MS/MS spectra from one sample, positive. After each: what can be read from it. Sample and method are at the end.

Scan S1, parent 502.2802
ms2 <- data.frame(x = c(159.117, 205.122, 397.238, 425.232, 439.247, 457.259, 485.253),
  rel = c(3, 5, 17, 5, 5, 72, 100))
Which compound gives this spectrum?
Ion C28H40NO7+, likely [M+NH4]+ of C28H36O7; structure open. It comes off at 9.8 min.
Assigned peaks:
  205.122: C13H17O2+
  397.238: C25H33O4+ (C3H7NO3 lost)
  425.232: C26H33O5+ (C2H7NO2 lost)
  439.247: C27H35O5+ (CH5NO2 lost)
  457.259: C27H37O6+ (CH3NO lost)
  485.253: C28H37O7+ (NH3 lost)

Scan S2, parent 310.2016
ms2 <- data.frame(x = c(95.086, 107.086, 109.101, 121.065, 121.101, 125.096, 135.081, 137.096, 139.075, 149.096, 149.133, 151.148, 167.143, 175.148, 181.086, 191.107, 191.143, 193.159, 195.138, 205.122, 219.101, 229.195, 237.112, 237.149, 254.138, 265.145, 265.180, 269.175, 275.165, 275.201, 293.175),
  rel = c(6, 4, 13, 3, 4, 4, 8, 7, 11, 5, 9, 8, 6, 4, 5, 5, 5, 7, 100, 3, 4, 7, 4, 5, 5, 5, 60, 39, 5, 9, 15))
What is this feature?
Composition C17H28NO4+; not identified further. It comes off at 9.8 min.
Assigned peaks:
  95.086: C7H11+
  109.101: C8H13+
  125.096: C8H13O+ (C9H15NO3 lost)
  135.081: C9H11O+ (C8H17NO3 lost)
  137.096: C9H13O+ (C8H15NO3 lost)
  139.075: C8H11O2+ (C9H17NO2 lost)
  149.096: C10H13O+ (C7H15NO3 lost)
  149.133: C11H17+ (C6H11NO4 lost)
  151.148: C11H19+ (C6H9NO4 lost)
  167.143: C11H19O+ (C6H9NO3 lost)
  181.086: C10H13O3+ (C7H15NO lost)
  191.107: C12H15O2+ (C5H13NO2 lost)
  191.143: C13H19O+ (C4H9NO3 lost)
  193.159: C13H21O+ (C4H7NO3 lost)
  195.138: C12H19O2+ (C5H9NO2 lost)
  237.112: C13H17O4+ (C4H11N lost)
  237.149: C14H21O3+ (C3H7NO lost)
  254.138: C13H20NO4+ (C4H8 lost)
  265.180: C16H25O3+ (CH3NO lost)
  269.175: C15H25O4+ (C2H3N lost)
  275.165: C17H23O3+ (H2O + NH3 lost)
  293.175: C17H25O4+ (NH3 lost)

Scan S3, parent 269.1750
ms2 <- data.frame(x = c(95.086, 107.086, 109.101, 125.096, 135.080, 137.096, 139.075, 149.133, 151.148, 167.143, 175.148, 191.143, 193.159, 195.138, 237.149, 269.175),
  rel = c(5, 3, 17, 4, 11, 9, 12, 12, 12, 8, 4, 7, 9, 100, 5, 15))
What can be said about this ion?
Ion C15H25O4+, likely [M+H]+ of C15H24O4; structure open. It comes off at 9.8 min.
Assigned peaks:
  95.086: C7H11+ (C8H14O4 lost)
  109.101: C8H13+ (C7H12O4 lost)
  125.096: C8H13O+ (C7H12O3 lost)
  135.080: C9H11O+ (C6H14O3 lost)
  137.096: C9H13O+ (C6H12O3 lost)
  139.075: C8H11O2+ (C7H14O2 lost)
  149.133: C11H17+ (C4H8O4 lost)
  151.148: C11H19+ (C4H6O4 lost)
  167.143: C11H19O+ (C4H6O3 lost)
  175.148: C13H19+ (C2H6O4 lost)
  191.143: C13H19O+ (C2H6O3 lost)
  193.159: C13H21O+ (C2H4O3 lost)
  195.138: C12H19O2+ (C3H6O2 lost)
  237.149: C14H21O3+ (CH4O lost)
  269.175: C15H25O4+ precursor

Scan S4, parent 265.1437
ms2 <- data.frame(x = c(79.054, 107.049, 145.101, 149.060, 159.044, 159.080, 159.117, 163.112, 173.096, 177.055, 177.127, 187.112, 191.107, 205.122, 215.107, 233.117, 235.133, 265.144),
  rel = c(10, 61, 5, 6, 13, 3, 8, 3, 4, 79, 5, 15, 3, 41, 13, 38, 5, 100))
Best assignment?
Composition C15H21O4+; not identified further. It comes off at 9.8 min.
Assigned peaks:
  79.054: C6H7+ (C9H14O4 lost)
  107.049: C7H7O+ (C8H14O3 lost)
  145.101: C11H13+ (C4H8O4 lost)
  149.060: C9H9O2+ (C6H12O2 lost)
  159.080: C11H11O+ (C4H10O3 lost)
  159.117: C12H15+ (C3H6O4 lost)
  173.096: C12H13O+ (C3H8O3 lost)
  177.055: C10H9O3+ (C5H12O lost)
  177.127: C12H17O+ (C3H4O3 lost)
  187.112: C13H15O+ (C2H6O3 lost)
  205.122: C13H17O2+ (C2H4O2 lost)
  215.107: C14H15O2+ (CH6O2 lost)
  233.117: C14H17O3+ (CH4O lost)
  235.133: C14H19O3+ (CH2O lost)
  265.144: C15H21O4+ precursor

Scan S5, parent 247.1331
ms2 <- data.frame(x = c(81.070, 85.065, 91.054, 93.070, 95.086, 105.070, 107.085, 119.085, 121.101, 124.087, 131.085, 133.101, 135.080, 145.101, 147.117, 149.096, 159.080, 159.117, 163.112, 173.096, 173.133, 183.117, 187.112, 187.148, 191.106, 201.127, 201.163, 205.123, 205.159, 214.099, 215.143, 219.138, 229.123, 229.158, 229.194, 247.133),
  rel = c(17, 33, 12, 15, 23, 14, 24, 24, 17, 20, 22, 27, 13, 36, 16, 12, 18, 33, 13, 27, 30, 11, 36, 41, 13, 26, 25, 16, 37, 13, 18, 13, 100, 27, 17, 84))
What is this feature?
Composition C15H19O3+; not identified further. It comes off at 9.9 min.
Assigned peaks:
  81.070: C6H9+ (C9H10O3 lost)
  85.065: C5H9O+ (C10H10O2 lost)
  91.054: C7H7+ (C8H12O3 lost)
  93.070: C7H9+ (C8H10O3 lost)
  95.086: C7H11+ (C8H8O3 lost)
  105.070: C8H9+ (C7H10O3 lost)
  107.085: C8H11+ (C7H8O3 lost)
  119.085: C9H11+ (C6H8O3 lost)
  121.101: C9H13+ (C6H6O3 lost)
  131.085: C10H11+ (C5H8O3 lost)
  133.101: C10H13+ (C5H6O3 lost)
  135.080: C9H11O+ (C6H8O2 lost)
  145.101: C11H13+ (C4H6O3 lost)
  147.117: C11H15+ (C4H4O3 lost)
  149.096: C10H13O+ (C5H6O2 lost)
  159.080: C11H11O+ (C4H8O2 lost)
  159.117: C12H15+ (C3H4O3 lost)
  163.112: C11H15O+ (C4H4O2 lost)
  173.096: C12H13O+ (C3H6O2 lost)
  173.133: C13H17+ (C2H2O3 lost)
  183.117: C14H15+ (CH2O2 + H2O lost)
  187.112: C13H15O+ (C2H4O2 lost)
  191.106: C12H15O2+ (C3H4O lost)
  201.127: C14H17O+ (CH2O2 lost)
  205.123: C13H17O2+ (C2H2O lost)
  214.099: C14H14O2+•
  219.138: C14H19O2+ (CO lost)
  229.123: C15H17O2+ (H2O lost)
  247.133: C15H19O3+ precursor

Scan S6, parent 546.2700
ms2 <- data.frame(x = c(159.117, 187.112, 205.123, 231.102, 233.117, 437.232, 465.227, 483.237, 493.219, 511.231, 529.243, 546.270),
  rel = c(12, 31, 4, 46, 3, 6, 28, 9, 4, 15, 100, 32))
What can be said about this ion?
Ion C29H40NO9+, likely [M+NH4]+ of C29H36O9; structure open. It comes off at 9.9 min.
Assigned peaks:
  159.117: C12H15+
  187.112: C13H15O+
  231.102: C14H15O3+
  437.232: C27H33O5+ (C2H7NO4 lost)
  465.227: C28H33O6+ (CH7NO3 lost)
  483.237: C28H35O7+ (CH5NO2 lost)
  529.243: C29H37O9+ (NH3 lost)
  546.270: C29H40NO9+ precursor

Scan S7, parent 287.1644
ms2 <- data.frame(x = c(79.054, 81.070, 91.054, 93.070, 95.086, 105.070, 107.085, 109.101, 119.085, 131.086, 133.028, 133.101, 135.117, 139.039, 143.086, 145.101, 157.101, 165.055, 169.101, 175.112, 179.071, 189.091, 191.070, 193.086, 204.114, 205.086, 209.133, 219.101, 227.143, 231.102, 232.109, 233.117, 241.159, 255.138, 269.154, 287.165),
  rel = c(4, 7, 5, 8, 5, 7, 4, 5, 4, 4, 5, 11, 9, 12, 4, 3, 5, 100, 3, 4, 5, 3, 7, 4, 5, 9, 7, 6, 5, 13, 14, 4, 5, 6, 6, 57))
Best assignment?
Composition C18H23O3+; not identified further. It comes off at 9.9 min.
Assigned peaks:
  79.054: C6H7+
  81.070: C6H9+
  91.054: C7H7+ (C11H16O3 lost)
  93.070: C7H9+ (C11H14O3 lost)
  95.086: C7H11+ (C11H12O3 lost)
  105.070: C8H9+ (C10H14O3 lost)
  107.085: C8H11+ (C10H12O3 lost)
  109.101: C8H13+ (C10H10O3 lost)
  131.086: C10H11+ (C8H12O3 lost)
  133.028: C8H5O2+ (C10H18O lost)
  133.101: C10H13+ (C8H10O3 lost)
  135.117: C10H15+ (C8H8O3 lost)
  139.039: C7H7O3+ (C11H16 lost)
  157.101: C12H13+ (C6H10O3 lost)
  165.055: C9H9O3+ (C9H14 lost)
  179.071: C10H11O3+ (C8H12 lost)
  191.070: C11H11O3+ (C7H12 lost)
  193.086: C11H13O3+ (C7H10 lost)
  205.086: C12H13O3+ (C6H10 lost)
  209.133: C16H17+ (C2H6O3 lost)
  219.101: C13H15O3+ (C5H8 lost)
  227.143: C16H19O+ (C2H4O2 lost)
  231.102: C14H15O3+ (C4H8 lost)
  232.109: C14H16O3+•
  233.117: C14H17O3+ (C4H6 lost)
  241.159: C17H21O+ (CH2O2 lost)
  255.138: C17H19O2+ (CH4O lost)
  269.154: C18H21O2+ (H2O lost)
  287.165: C18H23O3+ precursor

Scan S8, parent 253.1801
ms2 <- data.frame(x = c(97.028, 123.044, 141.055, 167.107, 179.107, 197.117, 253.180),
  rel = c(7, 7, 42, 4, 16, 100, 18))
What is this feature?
Ion C15H25O3+, likely [M+H]+ of C15H24O3; structure open. It comes off at 10.0 min.
Ranked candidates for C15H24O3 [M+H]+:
  0.09 5,7-ditert-butyl-8-oxabicyclo[3.2.1]octane-3,6-dione, CC(C)(C)C1C(=O)C2(C(C)(C)C)CC(=O)CC1O2
  0.04 CC(C)(C)CC(=O)C=CC=CC(=O)OC(C)(C)C (in silico)
  0.87 something else
Assigned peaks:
  97.028: C5H5O2+ (C10H20O lost)
  123.044: C7H7O2+ (C8H18O lost)
  141.055: C7H9O3+ (C8H16 lost)
  167.107: C10H15O2+ (C5H10O lost)
  179.107: C11H15O2+ (C4H10O lost)
  197.117: C11H17O3+ (C4H8 lost)
  253.180: C15H25O3+ precursor

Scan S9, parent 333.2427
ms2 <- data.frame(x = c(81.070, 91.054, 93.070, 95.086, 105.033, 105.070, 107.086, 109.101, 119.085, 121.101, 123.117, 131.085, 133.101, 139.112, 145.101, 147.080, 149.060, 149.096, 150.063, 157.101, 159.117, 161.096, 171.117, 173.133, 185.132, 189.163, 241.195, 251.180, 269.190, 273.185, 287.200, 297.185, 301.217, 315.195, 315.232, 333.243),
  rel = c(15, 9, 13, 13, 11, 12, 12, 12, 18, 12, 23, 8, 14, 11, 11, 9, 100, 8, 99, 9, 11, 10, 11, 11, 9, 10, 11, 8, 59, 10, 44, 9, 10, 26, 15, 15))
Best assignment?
Composition C21H33O3+; not identified further. It comes off at 10.0 min.
Assigned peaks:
  81.070: C6H9+
  91.054: C7H7+
  93.070: C7H9+
  95.086: C7H11+
  105.033: C7H5O+
  105.070: C8H9+
  107.086: C8H11+
  109.101: C8H13+
  119.085: C9H11+
  121.101: C9H13+
  123.117: C9H15+
  131.085: C10H11+
  133.101: C10H13+
  139.112: C9H15O+ (C12H18O2 lost)
  145.101: C11H13+ (C10H20O3 lost)
  147.080: C10H11O+ (C11H22O2 lost)
  149.060: C9H9O2+ (C12H24O lost)
  149.096: C10H13O+ (C11H20O2 lost)
  157.101: C12H13+ (C9H20O3 lost)
  159.117: C12H15+ (C9H18O3 lost)
  161.096: C11H13O+ (C10H20O2 lost)
  171.117: C13H15+ (C8H18O3 lost)
  173.133: C13H17+ (C8H16O3 lost)
  185.132: C14H17+ (C7H16O3 lost)
  189.163: C14H21+ (C7H12O3 lost)
  241.195: C18H25+ (C3H8O3 lost)
  251.180: C19H23+ (C2H10O3 lost)
  269.190: C19H25O+ (C2H8O2 lost)
  273.185: C18H25O2+ (C3H8O lost)
  287.200: C19H27O2+ (C2H6O lost)
  301.217: C20H29O2+ (CH4O lost)
  315.232: C21H31O2+ (H2O lost)
  333.243: C21H33O3+ precursor

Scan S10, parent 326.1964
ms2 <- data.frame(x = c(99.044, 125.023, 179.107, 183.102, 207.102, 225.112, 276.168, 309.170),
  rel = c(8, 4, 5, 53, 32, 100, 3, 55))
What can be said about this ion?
Ion C17H28NO5+, likely [M+NH4]+ of C17H24O5; structure open. It comes off at 10.0 min.
Assigned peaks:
  99.044: C5H7O2+
  179.107: C11H15O2+ (C6H13NO3 lost)
  183.102: C10H15O3+ (C7H13NO2 lost)
  207.102: C12H15O3+ (C5H13NO2 lost)
  225.112: C12H17O4+ (C5H11NO lost)
  309.170: C17H25O5+ (NH3 lost)

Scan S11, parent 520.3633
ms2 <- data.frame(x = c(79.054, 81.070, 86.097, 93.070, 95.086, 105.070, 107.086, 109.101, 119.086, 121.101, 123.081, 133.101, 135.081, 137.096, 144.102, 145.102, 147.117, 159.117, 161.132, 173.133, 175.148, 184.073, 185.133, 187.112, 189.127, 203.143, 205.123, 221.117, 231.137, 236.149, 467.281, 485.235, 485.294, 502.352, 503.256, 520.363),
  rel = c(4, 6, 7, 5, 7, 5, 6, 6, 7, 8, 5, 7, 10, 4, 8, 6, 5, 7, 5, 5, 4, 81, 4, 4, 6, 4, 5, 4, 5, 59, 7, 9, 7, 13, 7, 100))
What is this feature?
Level 3: LDGTS 20:5 | C30H49NO6 | [M+H]+. It comes off at 10.0 min.
Assigned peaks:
  79.054: C6H7+
  81.070: C6H9+
  93.070: C7H9+
  95.086: C7H11+
  105.070: C8H9+
  107.086: C8H11+
  109.101: C8H13+
  119.086: C9H11+
  121.101: C9H13+
  123.081: C8H11O+
  133.101: C10H13+
  135.081: C9H11O+
  137.096: C9H13O+
  144.102: C7H14NO2+
  145.102: C11H13+
  147.117: C11H15+
  159.117: C12H15+
  161.132: C12H17+
  173.133: C13H17+
  175.148: C13H19+
  185.133: C14H17+
  187.112: C13H15O+
  189.127: C13H17O+
  203.143: C14H19O+
  205.123: C13H17O2+
  221.117: C13H17O3+
  231.137: C15H19O2+
  236.149: C10H22NO5+
  502.352: C30H48NO5+ (H2O lost)
  520.363: C30H50NO6+ precursor

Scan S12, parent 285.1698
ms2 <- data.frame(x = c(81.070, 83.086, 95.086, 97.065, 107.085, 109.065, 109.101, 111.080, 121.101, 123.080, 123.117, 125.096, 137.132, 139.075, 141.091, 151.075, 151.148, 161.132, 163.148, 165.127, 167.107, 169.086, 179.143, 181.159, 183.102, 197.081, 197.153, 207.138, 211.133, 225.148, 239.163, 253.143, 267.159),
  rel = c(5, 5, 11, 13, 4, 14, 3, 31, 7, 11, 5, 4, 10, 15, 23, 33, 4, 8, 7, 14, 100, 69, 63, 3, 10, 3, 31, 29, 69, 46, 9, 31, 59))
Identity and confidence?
Composition C15H25O5+; not identified further. It comes off at 10.0 min.
Assigned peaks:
  81.070: C6H9+
  83.086: C6H11+
  95.086: C7H11+ (C8H14O5 lost)
  97.065: C6H9O+ (C9H16O4 lost)
  109.065: C7H9O+ (C8H16O4 lost)
  111.080: C7H11O+ (C8H14O4 lost)
  121.101: C9H13+ (C6H12O5 lost)
  123.080: C8H11O+ (C7H14O4 lost)
  123.117: C9H15+ (C6H10O5 lost)
  137.132: C10H17+ (C5H8O5 lost)
  139.075: C8H11O2+ (C7H14O3 lost)
  141.091: C8H13O2+ (C7H12O3 lost)
  151.075: C9H11O2+ (C6H14O3 lost)
  151.148: C11H19+ (C4H6O5 lost)
  161.132: C12H17+ (C3H8O5 lost)
  163.148: C12H19+ (C3H6O5 lost)
  165.127: C11H17O+ (C4H8O4 lost)
  167.107: C10H15O2+ (C5H10O3 lost)
  169.086: C9H13O3+ (C6H12O2 lost)
  179.143: C12H19O+ (C3H6O4 lost)
  183.102: C10H15O3+ (C5H10O2 lost)
  197.153: C12H21O2+ (C3H4O3 lost)
  207.138: C13H19O2+ (C2H6O3 lost)
  211.133: C12H19O3+ (C3H6O2 lost)
  225.148: C13H21O3+ (C2H4O2 lost)
  239.163: C14H23O3+ (CH2O2 lost)
  253.143: C14H21O4+ (CH4O lost)
  267.159: C15H23O4+ (H2O lost)

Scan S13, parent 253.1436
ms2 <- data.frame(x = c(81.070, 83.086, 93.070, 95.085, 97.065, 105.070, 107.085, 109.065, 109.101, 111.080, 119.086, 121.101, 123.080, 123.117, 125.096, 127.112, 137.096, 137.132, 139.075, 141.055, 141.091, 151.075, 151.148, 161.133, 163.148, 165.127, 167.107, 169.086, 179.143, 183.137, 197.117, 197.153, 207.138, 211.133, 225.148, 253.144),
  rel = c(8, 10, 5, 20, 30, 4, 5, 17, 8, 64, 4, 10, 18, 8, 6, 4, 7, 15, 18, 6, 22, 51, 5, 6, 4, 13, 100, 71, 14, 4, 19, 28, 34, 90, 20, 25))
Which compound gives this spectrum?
Composition C14H21O4+; not identified further. It comes off at 10.0 min.
Assigned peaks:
  81.070: C6H9+ (C8H12O4 lost)
  83.086: C6H11+ (C8H10O4 lost)
  93.070: C7H9+ (C7H12O4 lost)
  95.085: C7H11+ (C7H10O4 lost)
  97.065: C6H9O+ (C8H12O3 lost)
  105.070: C8H9+ (C6H12O4 lost)
  107.085: C8H11+ (C6H10O4 lost)
  109.065: C7H9O+ (C7H12O3 lost)
  109.101: C8H13+ (C6H8O4 lost)
  111.080: C7H11O+ (C7H10O3 lost)
  121.101: C9H13+ (C5H8O4 lost)
  123.080: C8H11O+ (C6H10O3 lost)
  123.117: C9H15+ (C5H6O4 lost)
  125.096: C8H13O+ (C6H8O3 lost)
  137.096: C9H13O+ (C5H8O3 lost)
  137.132: C10H17+ (C4H4O4 lost)
  139.075: C8H11O2+ (C6H10O2 lost)
  141.055: C7H9O3+ (C7H12O lost)
  141.091: C8H13O2+ (C6H8O2 lost)
  151.075: C9H11O2+ (C5H10O2 lost)
  151.148: C11H19+ (C3H2O4 lost)
  161.133: C12H17+ (C2H4O4 lost)
  163.148: C12H19+ (C2H2O4 lost)
  165.127: C11H17O+ (C3H4O3 lost)
  167.107: C10H15O2+ (C4H6O2 lost)
  169.086: C9H13O3+ (C5H8O lost)
  179.143: C12H19O+ (C2H2O3 lost)
  183.137: C11H19O2+ (C3H2O2 lost)
  197.117: C11H17O3+ (C3H4O lost)
  197.153: C12H21O2+ (C2O2 lost)
  207.138: C13H19O2+ (CH2O2 lost)
  211.133: C12H19O3+ (C2H2O lost)
  225.148: C13H21O3+ (CO lost)
  253.144: C14H21O4+ precursor

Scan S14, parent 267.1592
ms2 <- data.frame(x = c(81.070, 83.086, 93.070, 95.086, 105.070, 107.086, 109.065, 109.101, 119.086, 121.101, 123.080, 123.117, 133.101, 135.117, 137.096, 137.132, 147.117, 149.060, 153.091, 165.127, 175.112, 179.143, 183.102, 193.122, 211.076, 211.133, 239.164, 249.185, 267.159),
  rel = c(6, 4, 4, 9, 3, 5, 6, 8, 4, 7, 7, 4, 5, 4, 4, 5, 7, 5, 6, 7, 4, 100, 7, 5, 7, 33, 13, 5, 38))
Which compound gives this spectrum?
Composition C15H23O4+; not identified further. It comes off at 10.0 min.
Assigned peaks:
  81.070: C6H9+ (C9H14O4 lost)
  83.086: C6H11+ (C9H12O4 lost)
  95.086: C7H11+ (C8H12O4 lost)
  107.086: C8H11+ (C7H12O4 lost)
  109.065: C7H9O+ (C8H14O3 lost)
  109.101: C8H13+ (C7H10O4 lost)
  119.086: C9H11+ (C6H12O4 lost)
  121.101: C9H13+ (C6H10O4 lost)
  123.080: C8H11O+ (C7H12O3 lost)
  123.117: C9H15+ (C6H8O4 lost)
  133.101: C10H13+ (C5H10O4 lost)
  135.117: C10H15+ (C5H8O4 lost)
  137.096: C9H13O+ (C6H10O3 lost)
  137.132: C10H17+ (C5H6O4 lost)
  147.117: C11H15+ (C4H8O4 lost)
  149.060: C9H9O2+ (C6H14O2 lost)
  153.091: C9H13O2+ (C6H10O2 lost)
  165.127: C11H17O+ (C4H6O3 lost)
  175.112: C12H15O+ (C3H8O3 lost)
  179.143: C12H19O+ (C3H4O3 lost)
  183.102: C10H15O3+ (C5H8O lost)
  193.122: C12H17O2+ (C3H6O2 lost)
  211.133: C12H19O3+ (C3H4O lost)
  239.164: C14H23O3+ (CO lost)
  267.159: C15H23O4+ precursor

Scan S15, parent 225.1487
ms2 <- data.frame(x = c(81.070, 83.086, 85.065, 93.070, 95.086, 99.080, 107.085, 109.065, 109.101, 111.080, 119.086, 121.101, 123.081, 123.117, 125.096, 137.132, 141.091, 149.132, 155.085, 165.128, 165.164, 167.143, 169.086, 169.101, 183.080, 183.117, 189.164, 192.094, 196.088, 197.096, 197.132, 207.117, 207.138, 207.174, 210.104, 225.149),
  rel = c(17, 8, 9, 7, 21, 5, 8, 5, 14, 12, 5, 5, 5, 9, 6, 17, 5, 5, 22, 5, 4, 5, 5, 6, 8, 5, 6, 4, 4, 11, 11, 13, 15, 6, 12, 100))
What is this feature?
Composition C13H21O3+; not identified further. It comes off at 10.0 min.
Assigned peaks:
  81.070: C6H9+ (C7H12O3 lost)
  83.086: C6H11+ (C7H10O3 lost)
  85.065: C5H9O+ (C8H12O2 lost)
  93.070: C7H9+ (C6H12O3 lost)
  95.086: C7H11+ (C6H10O3 lost)
  99.080: C6H11O+ (C7H10O2 lost)
  107.085: C8H11+ (C5H10O3 lost)
  109.065: C7H9O+ (C6H12O2 lost)
  109.101: C8H13+ (C5H8O3 lost)
  111.080: C7H11O+ (C6H10O2 lost)
  119.086: C9H11+ (C4H10O3 lost)
  121.101: C9H13+ (C4H8O3 lost)
  123.081: C8H11O+ (C5H10O2 lost)
  123.117: C9H15+ (C4H6O3 lost)
  125.096: C8H13O+ (C5H8O2 lost)
  137.132: C10H17+ (C3H4O3 lost)
  141.091: C8H13O2+ (C5H8O lost)
  149.132: C11H17+ (C2H4O3 lost)
  155.085: C12H11+ (CH10O3 lost)
  165.128: C11H17O+ (C2H4O2 lost)
  167.143: C11H19O+ (C2H2O2 lost)
  169.086: C9H13O3+ (C4H8 lost)
  207.138: C13H19O2+ (H2O lost)
  225.149: C13H21O3+ precursor

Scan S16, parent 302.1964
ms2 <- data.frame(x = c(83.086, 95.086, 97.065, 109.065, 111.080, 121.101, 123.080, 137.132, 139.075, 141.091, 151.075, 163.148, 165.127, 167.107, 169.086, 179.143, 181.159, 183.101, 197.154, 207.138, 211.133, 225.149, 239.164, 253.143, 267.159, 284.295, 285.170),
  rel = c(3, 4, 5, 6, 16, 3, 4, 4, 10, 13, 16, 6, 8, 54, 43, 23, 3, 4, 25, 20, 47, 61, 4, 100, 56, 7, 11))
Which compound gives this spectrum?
Composition C15H28NO5+; not identified further. It comes off at 10.0 min.
Assigned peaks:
  95.086: C7H11+
  97.065: C6H9O+
  109.065: C7H9O+ (C8H19NO4 lost)
  111.080: C7H11O+ (C8H17NO4 lost)
  139.075: C8H11O2+ (C7H17NO3 lost)
  141.091: C8H13O2+ (C7H15NO3 lost)
  151.075: C9H11O2+ (C6H17NO3 lost)
  163.148: C12H19+ (C3H9NO5 lost)
  165.127: C11H17O+ (C4H11NO4 lost)
  167.107: C10H15O2+ (C5H13NO3 lost)
  169.086: C9H13O3+ (C6H15NO2 lost)
  179.143: C12H19O+ (C3H9NO4 lost)
  183.101: C10H15O3+ (C5H13NO2 lost)
  197.154: C12H21O2+ (C3H7NO3 lost)
  207.138: C13H19O2+ (C2H9NO3 lost)
  211.133: C12H19O3+ (C3H9NO2 lost)
  225.149: C13H21O3+ (C2H7NO2 lost)
  253.143: C14H21O4+ (CH7NO lost)
  267.159: C15H23O4+ (H2O + NH3 lost)
  285.170: C15H25O5+ (NH3 lost)

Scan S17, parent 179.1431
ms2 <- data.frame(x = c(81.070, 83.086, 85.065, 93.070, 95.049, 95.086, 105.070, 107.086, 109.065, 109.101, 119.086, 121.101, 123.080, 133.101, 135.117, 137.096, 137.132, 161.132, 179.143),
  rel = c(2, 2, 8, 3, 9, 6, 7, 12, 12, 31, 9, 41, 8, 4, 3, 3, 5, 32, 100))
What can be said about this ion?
Composition C12H19O+; not identified further. It comes off at 10.0 min.
Assigned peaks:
  81.070: C6H9+ (C6H10O lost)
  83.086: C6H11+ (C6H8O lost)
  85.065: C5H9O+ (C7H10 lost)
  93.070: C7H9+ (C5H10O lost)
  95.049: C6H7O+ (C6H12 lost)
  95.086: C7H11+ (C5H8O lost)
  105.070: C8H9+ (C4H10O lost)
  107.086: C8H11+ (C4H8O lost)
  109.065: C7H9O+ (C5H10 lost)
  109.101: C8H13+ (C4H6O lost)
  119.086: C9H11+ (C3H8O lost)
  121.101: C9H13+ (C3H6O lost)
  123.080: C8H11O+ (C4H8 lost)
  133.101: C10H13+ (C2H6O lost)
  135.117: C10H15+ (C2H4O lost)
  137.096: C9H13O+ (C3H6 lost)
  137.132: C10H17+ (C2H2O lost)
  161.132: C12H17+ (H2O lost)
  179.143: C12H19O+ precursor

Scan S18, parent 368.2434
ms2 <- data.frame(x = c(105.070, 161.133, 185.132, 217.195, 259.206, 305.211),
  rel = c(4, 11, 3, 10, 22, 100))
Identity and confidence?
Ion C20H34NO5+, likely [M+NH4]+ of C20H30O5; structure open. It comes off at 10.0 min.
Assigned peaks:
  161.133: C12H17+
  217.195: C16H25+ (C4H9NO5 lost)
  259.206: C18H27O+ (C2H7NO4 lost)
  305.211: C19H29O3+ (CH5NO2 lost)

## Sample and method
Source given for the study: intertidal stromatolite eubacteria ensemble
MS platform: Q Exactive
Sample metadata: site: S1; setting: stromatolite barrage pool; method: C18 reverse phase, positive ESI, Q Exactive; material: pool water (dissolved organic matter)
Data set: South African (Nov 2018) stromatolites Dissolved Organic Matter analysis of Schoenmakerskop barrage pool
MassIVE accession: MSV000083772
